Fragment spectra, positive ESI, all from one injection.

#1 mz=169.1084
169.108 134 C7H13N4O+ (precursor)
152.118 130
152.082 57 C7H10N3O+ (NH3 lost)
142.134 48
128.118 77
127.110 69
126.102 163 C6H12N3+ (HNCO lost)
124.087 53 C6H10N3+ (CH3NO lost)
114.103 46 C5H12N3+ (C2HNO lost)
112.087 74 C5H10N3+ (C2H3NO lost)
111.092 999 C6H11N2+ (CH2N2O lost)
110.071 138 C5H8N3+ (C2H5NO lost)
109.076 70 C6H9N2+ (CH4N2O lost)
98.071 92 C4H8N3+ (C3H5NO lost)
97.076 59 C5H9N2+ (C2H4N2O lost)
86.097 60 C5H12N+ (C2HN3O lost)
85.076 196 C4H9N2+ (C3H4N2O lost)
84.081 100 C5H10N+ (C2H3N3O lost)
83.061 60 C4H7N2+ (C3H6N2O lost)
72.081 72 C4H10N+ (C3H3N3O lost)
70.066 160 C4H8N+ (C3H5N3O lost)
59.061 329 C2H7N2+
-> The ion is C7H13N4O+. Confidence 0.98. Observed at 383 s.

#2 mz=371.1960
371.197 491 C21H27N2O4+ (precursor)
353.186 634 C21H25N2O3+ (H2O lost)
342.407 39
333.839 50
321.159 999 C20H21N2O2+ (CH6O2 lost)
310.941 54
293.165 98 C19H21N2O+ (C2H6O3 lost)
292.931 55
277.168 71 C19H21N2+ (C2H6O4 lost)
264.104 59
250.938 166
248.132 62
236.107 68 C16H14NO+
232.928 206
182.117 533 C10H16NO2+
180.102 89 C10H14NO2+
176.938 40
164.107 473 C10H14NO+
152.107 56 C9H14NO+
150.091 53 C9H12NO+
135.880 37
122.096 48 C8H12N+
-> C21H27N2O4+; most likely C21H26N2O4 as [M+H]+. No structure assigned. Confidence 0.95. Observed at 70 s.

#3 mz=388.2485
388.247 180 C23H34NO4+ (precursor)
370.238 130 C23H32NO3+ (H2O lost)
306.997 58
214.106 79 C10H16NO4+
175.148 999 C13H19+
147.117 75 C11H15+
140.034 151 C6H6NO3+
133.101 116 C10H13+
119.086 291 C9H11+
107.086 126 C8H11+
105.070 132 C8H9+
95.086 92 C7H11+
92.005 95
83.086 89 C6H11+
81.070 229 C6H9+
79.054 55 C6H7+
58.912 44
-> C23H34NO4+; most likely C23H33NO4 as [M+H]+. No structure assigned. Confidence 0.96. Observed at 326 s.
Structure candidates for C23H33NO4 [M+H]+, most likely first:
- Cissetin, CC=CC1C=CC2CC(C)CCC2C1(C)C(O)=C1C(=O)C(C(C)O)N(C)C1=O (23%)
- 6'-epi-paecilosetin A, CC=CC1C=CC2CC(C)CCC2C1(C)C(O)=C1C(=O)NC(C)(C(C)O)C1=O (7%)
- CJ-21, CC=CC1C(C)=CC2CC(C)CCC2C1(C)C(O)=C1C(=O)C(CO)N(C)C1=O (6%)
- CC=CC1C(C)=CC2CCC(C)CC2C1(C)C(O)=C1C(=O)C(CO)N(C)C1=O (6%)
- none of these (58%)

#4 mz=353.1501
353.149 999 C20H21N2O4+ (precursor)
335.139 80 C20H19N2O3+ (H2O lost)
311.138 36 C18H19N2O3+ (C2H2O lost)
309.124 41 C18H17N2O3+ (C2H4O lost)
294.138 42
293.128 79 C18H17N2O2+ (C2H4O2 lost)
279.113 60 C17H15N2O2+ (C3H6O2 lost)
275.117 50 C18H15N2O+ (C2H6O3 lost)
261.102 109 C17H13N2O+ (C3H8O3 lost)
235.086 50 C15H11N2O+
233.107 75 C16H13N2+
184.076 83 C12H10NO+
182.081 58 C9H12NO3+
180.065 470 C9H10NO3+
174.091 73 C11H12NO+
172.076 70 C11H10NO+
169.076 95 C11H9N2+
164.071 119 C9H10NO2+
138.055 74 C7H8NO2+
132.081 33 C9H10N+
130.065 156 C9H8N+
106.065 39 C7H8N+
-> C20H21N2O4+; most likely C20H20N2O4 as [M+H]+. No structure assigned. Confidence 0.98. Observed at 105 s.

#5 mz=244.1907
226.180 999 C13H24NO2+ (H2O lost)
198.185 73 C12H24NO+ (CH2O2 lost)
184.977 94
180.175 131 C12H22N+ (CH2O2 + H2O lost)
163.148 61 C12H19+ (CH7NO3 lost)
110.109 54
103.908 49
97.101 114 C7H13+
95.086 51 C7H11+
88.953 82
84.960 91
83.086 69 C6H11+
81.071 94 C6H9+
69.070 50 C5H9+
66.028 52
64.885 53
-> C13H26NO3+; most likely C13H25NO3 as [M+H]+. No structure assigned. Confidence 0.92. Observed at 160 s.

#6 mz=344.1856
344.186 989 C20H26NO4+ (precursor)
314.223 83
312.159 327 C19H22NO3+ (CH4O lost)
280.133 999 C18H18NO2+ (C2H8O2 lost)
265.112 107
264.102 196 C17H14NO2+ (C3H12O2 lost)
251.107 243 C17H15O2+ (C3H11NO2 lost)
250.085 95
249.114 528 C14H17O4+ (C6H9N lost)
248.107 292 C17H14NO+ (C3H12O3 lost)
248.084 108
232.087 78
210.977 79
203.776 72
193.001 67
111.936 72
92.012 97
-> The ion is C20H26NO4+. Confidence 0.97. Observed at 94 s.

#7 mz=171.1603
154.133 591 C8H16N3+ (NH3 lost)
148.977 53
141.983 65
139.988 93
128.118 74 C6H14N3+ (C2H5N lost)
119.003 53
118.967 51
118.006 80
116.972 84
113.107 999 C6H13N2+ (C2H6N2 lost)
111.092 192 C6H11N2+ (C2H8N2 lost)
94.032 49
89.071 290
87.092 52 C4H11N2+ (C4H8N2 lost)
85.076 90 C4H9N2+ (C4H10N2 lost)
83.086 56 C6H11+ (C2H8N4 lost)
78.014 181
72.081 130 C4H10N+ (C4H9N3 lost)
72.045 202
70.066 91 C4H8N+
59.061 130 C2H7N2+
55.055 63 C4H7+
-> C8H19N4+; most likely C8H18N4 as [M+H]+. No structure assigned. Confidence 0.90. Observed at 349 s.

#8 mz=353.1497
353.149 999 C20H21N2O4+ (precursor)
324.123 126 C19H18NO4+ (CH3N lost)
321.123 105 C19H17N2O3+ (CH4O lost)
311.138 132 C18H19N2O3+ (C2H2O lost)
310.104 50
293.128 116 C18H17N2O2+ (C2H4O2 lost)
279.112 70 C17H15N2O2+ (C3H6O2 lost)
275.117 52 C18H15N2O+ (C2H6O3 lost)
247.122 38 C17H15N2+
237.102 162 C15H13N2O+
235.122 82 C16H15N2+
235.086 75 C15H11N2O+
194.096 40 C14H12N+
194.060 39 C13H8NO+
184.076 69 C12H10NO+
180.065 748 C9H10NO3+
174.091 118 C11H12NO+
169.076 524 C11H9N2+
154.049 43 C7H8NO3+
144.080 65 C10H10N+
132.080 90 C9H10N+
130.065 72 C9H8N+
-> C20H21N2O4+; most likely C20H20N2O4 as [M+H]+. No structure assigned. Confidence 0.93. Observed at 129 s.

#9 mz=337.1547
337.154 600 C20H21N2O3+ (precursor)
295.144 86 C18H19N2O2+ (C2H2O lost)
270.946 52
263.118 89 C17H15N2O+ (C3H6O2 lost)
197.073 45
174.091 132 C11H12NO+
164.070 999 C9H10NO2+
111.048 57
58.940 36
-> C20H21N2O3+; most likely C20H20N2O3 as [M+H]+. No structure assigned. Confidence 0.96. Observed at 193 s.

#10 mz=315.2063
315.206 863 C19H27N2O2+ (precursor)
297.195 999 C19H25N2O+ (H2O lost)
285.749 51
159.970 65
154.122 165 C9H16NO+
76.952 53
-> C19H27N2O2+; most likely C19H26N2O2 as [M+H]+. No structure assigned. Confidence 0.75. Observed at 89 s.
Structure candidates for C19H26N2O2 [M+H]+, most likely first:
- Rhazidigenine Nb-oxide, CCC12CCC[N+]([O-])(CCC3(O)C(=Nc4ccccc43)CC1)C2 (18%)
- none of these (82%)

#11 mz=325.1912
325.191 999 C20H25N2O2+ (precursor)
307.180 568 C20H23N2O+ (H2O lost)
280.745 67
215.162 61
160.113 100 C11H14N+
152.107 82 C9H14NO+
148.112 84 C10H14N+
136.112 83 C9H14N+
135.104 66
101.856 52
-> The ion is C20H25N2O2+. Confidence 1.00. Observed at 56 s.

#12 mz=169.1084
169.108 176 C7H13N4O+ (precursor)
152.118 140
142.134 64
128.118 91
127.098 53 C5H11N4+ (C2H2O lost)
126.102 167 C6H12N3+ (HNCO lost)
125.107 55
114.103 50 C5H12N3+ (C2HNO lost)
112.087 69 C5H10N3+ (C2H3NO lost)
111.092 999 C6H11N2+ (CH2N2O lost)
110.071 189 C5H8N3+ (C2H5NO lost)
109.076 72 C6H9N2+ (CH4N2O lost)
98.071 77 C4H8N3+ (C3H5NO lost)
97.076 48 C5H9N2+ (C2H4N2O lost)
86.097 54 C5H12N+ (C2HN3O lost)
85.076 313 C4H9N2+ (C3H4N2O lost)
84.081 148 C5H10N+ (C2H3N3O lost)
84.056 65 C3H6N3+ (C4H7NO lost)
83.061 66 C4H7N2+ (C3H6N2O lost)
72.081 70 C4H10N+ (C3H3N3O lost)
70.066 150 C4H8N+ (C3H5N3O lost)
59.061 329 C2H7N2+
-> The ion is C7H13N4O+. Confidence 0.98. Observed at 413 s.

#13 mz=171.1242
171.124 73 C7H15N4O+ (precursor)
154.134 471
141.983 33
139.988 59
128.118 31
119.004 54
118.967 44
118.006 45
116.972 47
113.107 999 C6H13N2+ (CH2N2O lost)
111.092 184 C6H11N2+ (CH4N2O lost)
110.071 85 C5H8N3+ (C2H7NO lost)
98.071 37
89.071 206 C3H9N2O+ (C4H6N2 lost)
85.076 102 C4H9N2+ (C3H6N2O lost)
83.086 50
78.014 115
72.081 148 C4H10N+ (C3H5N3O lost)
72.045 135 C3H6NO+ (C4H9N3 lost)
70.066 57 C4H8N+
59.061 115 C2H7N2+
55.055 35
-> C7H15N4O+; most likely C7H14N4O as [M+H]+. No structure assigned. Confidence 0.91. Observed at 370 s.

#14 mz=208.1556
208.156 999 C10H18N5+ (precursor)
191.129 218 C10H15N4+ (NH3 lost)
166.109 308 C7H12N5+ (C3H6 lost)
165.113 521 C8H13N4+ (C2H5N lost)
150.102 765 C8H12N3+ (C2H6N2 lost)
149.082 246 C7H9N4+ (C3H9N lost)
138.102 194 C7H12N3+ (C3H6N2 lost)
136.087 193 C7H10N3+ (C3H8N2 lost)
126.102 206 C6H12N3+ (C4H6N2 lost)
124.087 460 C6H10N3+ (C4H8N2 lost)
123.092 270 C7H11N2+ (C3H7N3 lost)
122.071 284 C6H8N3+ (C4H10N2 lost)
112.087 351 C5H10N3+ (C5H8N2 lost)
111.092 481 C6H11N2+ (C4H7N3 lost)
110.071 390 C5H8N3+ (C5H10N2 lost)
109.076 379 C6H9N2+ (C4H9N3 lost)
98.071 245 C4H8N3+
97.076 321 C5H9N2+
85.076 395 C4H9N2+
83.061 297 C4H7N2+
70.066 314 C4H8N+
59.061 312 C2H7N2+
-> The ion is C10H18N5+. Confidence 0.93. Observed at 414 s.

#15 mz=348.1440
348.144 999 C18H22NO6+ (precursor)
333.664 67
330.132 559 C18H20NO5+ (H2O lost)
258.076 217 C14H12NO4+ (*COc1ccc2c(OC)c3ccoc3nc2c1OC)
246.075 285 C13H12NO4+ (*Oc1ccc2c(OC)c3ccoc3nc2c1OC)
244.061 150 C13H10NO4+ (*Oc1ccc2c(OC)c3ccoc3nc2c1OC)
231.052 324
227.058 200
136.060 64
-> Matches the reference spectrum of Evoxine. Formula C18H21NO6, ion [M+H]+, structure COc1c2ccoc2nc2c(OC)c(OCC(O)C(C)(C)O)ccc12. Observed at 129 s.

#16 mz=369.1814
369.181 999 C21H25N2O4+ (precursor)
351.171 269 C21H23N2O3+ (H2O lost)
319.145 37 C20H19N2O2+ (CH6O2 lost)
309.160 51 C19H21N2O2+ (C2H4O2 lost)
277.135 46 C18H17N2O+ (C3H8O3 lost)
268.097 76 C16H14NO3+
251.119 32 C16H15N2O+
236.071 56 C15H10NO2+
234.091 48 C16H12NO+
210.091 31 C14H12NO+
208.076 49 C14H10NO+
196.097 31 C10H14NO3+
184.076 44 C12H10NO+
178.087 122 C10H12NO2+
172.075 40 C11H10NO+
168.080 36 C12H10N+
168.066 62 C8H10NO3+
152.071 60 C8H10NO2+
138.091 139 C8H12NO+
136.076 62 C8H10NO+
130.065 73 C9H8N+
110.060 190 C6H8NO+
-> C21H25N2O4+; most likely C21H24N2O4 as [M+H]+. No structure assigned. Confidence 0.96. Observed at 76 s.

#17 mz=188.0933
188.093 999 C9H10N5+ (precursor)
165.077 52
165.009 69
161.082 275 C8H9N4+ (HCN lost)
148.085 38
148.075 183
147.078 43
147.067 341 C7H7N4+ (C2H3N lost)
146.071 82 C8H8N3+ (CH2N2 lost)
134.071 66 C7H8N3+ (C2H2N2 lost)
122.071 46 C6H8N3+ (C3H2N2 lost)
120.056 149 C6H6N3+ (C3H4N2 lost)
110.071 75 C5H8N3+ (C4H2N2 lost)
106.052 41
106.040 83 C5H4N3+ (C4H6N2 lost)
93.045 47 C5H5N2+ (C4H5N3 lost)
81.045 63 C4H5N2+
79.030 51 C4H3N2+
79.022 126
70.066 39
69.045 91 C3H5N2+
59.061 48
-> The ion is C9H10N5+. Confidence 0.98. Observed at 415 s.

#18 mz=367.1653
367.165 999 C21H23N2O4+ (precursor)
324.122 150 C19H18NO4+ (C2H5N lost)
263.306 55
255.284 47
236.091 121 C12H14NO4+
220.113 64 C16H14N+
197.107 67 C13H13N2+
194.081 448 C10H12NO3+
194.064 71
184.075 59 C12H10NO+
183.092 337 C12H11N2+
168.173 47
153.015 44
152.071 402 C8H10NO2+
144.081 85 C10H10N+
-> C21H23N2O4+; most likely C21H22N2O4 as [M+H]+. No structure assigned. Confidence 0.94. Observed at 85 s.
Structure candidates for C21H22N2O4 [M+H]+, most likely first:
- COC(=O)C1C2CC(=O)c3[nH]c4ccccc4c3CC1N(C)C=C2C(C)=O (11%)
- none of these (89%)

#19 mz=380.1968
380.196 612 C22H26N3O3+ (precursor)
362.186 113 C22H24N3O2+ (H2O lost)
353.185 999 C21H25N2O3+ (HCN lost)
348.171 51 C21H22N3O2+ (CH4O lost)
293.164 87 C19H21N2O+ (C3H5NO2 lost)
280.132 88 C18H18NO2+
279.150 65 C18H19N2O+
250.123 104 C17H16NO+
248.106 51 C17H14NO+
236.069 54 C15H10NO2+
208.076 54 C14H10NO+
207.112 152 C11H15N2O2+
186.090 46 C12H12NO+
184.075 73 C12H10NO+
163.086 109 C9H11N2O+
156.081 66 C11H10N+
147.091 57 C9H11N2+
144.080 55 C10H10N+
138.090 50 C8H12NO+
130.065 96 C9H8N+
92.011 60
80.043 43
-> The ion is C22H26N3O3+. This ion alone may not settle the call. Confidence 0.91. Observed at 201 s.

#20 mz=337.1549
337.154 508 C20H21N2O3+ (precursor)
305.127 13
295.144 95 C18H19N2O2+ (C2H2O lost)
263.144 12
263.117 102 C17H15N2O+ (C3H6O2 lost)
246.091 25
235.123 15
218.096 12
184.076 41 C12H10NO+
174.091 112 C11H12NO+
172.076 13
169.075 10
164.070 999 C9H10NO2+
132.080 43 C9H10N+
130.065 21
106.066 11
92.005 11
-> C20H21N2O3+; most likely C20H20N2O3 as [M+H]+. No structure assigned. Confidence 0.96. Observed at 86 s.

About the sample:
Instrument: LTQ Orbitrap
Preparation in this study: Pure compounds analysed on an LTQ Orbitrap in positive ionisation mode.
Sample metadata: material: pure plant-derived natural compound; method: LTQ Orbitrap, positive mode; run type: standard
Dataset: MSMS-Chooser-[PF021361-STds]
Keywords: Natural Products, Plant isolated compounds, Pure compounds
